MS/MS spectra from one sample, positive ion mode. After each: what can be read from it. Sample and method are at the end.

dict(spectrum_id=1, precursor_mz=329.2466, charge_state="1+", mz_values=[329.2471, 93.0700, 81.0700, 95.0855, 119.0857, 121.1013, 131.0858, 133.1015, 109.1013, 161.1325, 135.1170, 147.1170, 107.0856, 145.1013], intensity_values=[100, 35, 34, 34, 31, 29, 28, 28, 28, 25, 23, 23, 23, 22], label=["C20H34NaO2+ (precursor)", "C7H9+", "C6H9+", "C7H11+", "C9H11+", "C9H13+", "C10H11+", "C10H13+", "C8H13+", "C12H17+", "C10H15+", "C11H15+", "C8H11+", "C11H13+"])
Annotation: FA 20:3, C20H34O2, [M+Na]+ (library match). Retention time: 5.7 min.

dict(spectrum_id=2, precursor_mz=726.5057, charge_state="1+", mz_values=[146.9819, 184.0736, 86.0965, 95.0855, 81.0700, 543.4385, 57.0704, 71.0858, 83.0857, 69.0702, 67.0546, 109.1014, 121.1014, 545.4539], intensity_values=[100, 55, 47, 15, 13, 10, 10, 9, 8, 8, 7, 7, 6, 6], label=["C2H5NaO4P+", "", "C5H12N+", "C7H11+", "C6H9+", "", "C4H9+", "C5H11+", "C6H11+", "C5H9+", "C5H7+", "C8H13+", "C9H13+", ""])
Annotation: Lipid PC 30:1 (C38H74NO8P, [M+Na]+); chains and positions are not fixed. Retention time: 5.7 min.

dict(spectrum_id=3, precursor_mz=148.0871, charge_state="1+", mz_values=[67.0294, 148.0871, 108.0683, 107.0604, 122.0715, 123.9645, 109.0763, 66.0342, 108.0566], intensity_values=[100, 14, 14, 9, 6, 5, 4, 4, 3], label=["C3H3N2+", "C8H10N3+ (precursor)", "C6H8N2+•", "C6H7N2+", "C6H8N3+", "", "", "", ""])
Annotation: Composition C8H10N3+; not identified further. Retention time: 5.8 min.

dict(spectrum_id=4, precursor_mz=832.5837, charge_state="1+", mz_values=[184.0736, 86.0965, 146.9819, 649.5157, 185.0772, 125.0000], intensity_values=[100, 21, 20, 4, 4, 4], label=["C5H15NO4P+", "C5H12N+", "", "", "", ""])
Annotation: Ion C48H83NO8P+, likely [M+H]+ of C48H82NO8P; structure open. Likely class: Glycerophospholipids. Retention time: 5.8 min.

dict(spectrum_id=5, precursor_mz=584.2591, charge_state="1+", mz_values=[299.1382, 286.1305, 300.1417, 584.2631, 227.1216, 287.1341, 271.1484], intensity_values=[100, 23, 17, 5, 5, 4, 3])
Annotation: Not annotated. Retention time: 6.0 min.

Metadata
Source: Mus musculus
Acquired on: Q-Exactive
Preparation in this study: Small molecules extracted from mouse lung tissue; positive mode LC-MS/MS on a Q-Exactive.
Material: lung tissue
Latitude and longitude as deposited: 32.84 N, 117.26 W
Time: 8 weeks
Method: positive mode LC-MS/MS, Q-Exactive
Treatment: air control
Medium: high-fat diet
Setting: On counter
Genotype: LDLR knockout
Study: Mouse Lung Tissue Extract
Repository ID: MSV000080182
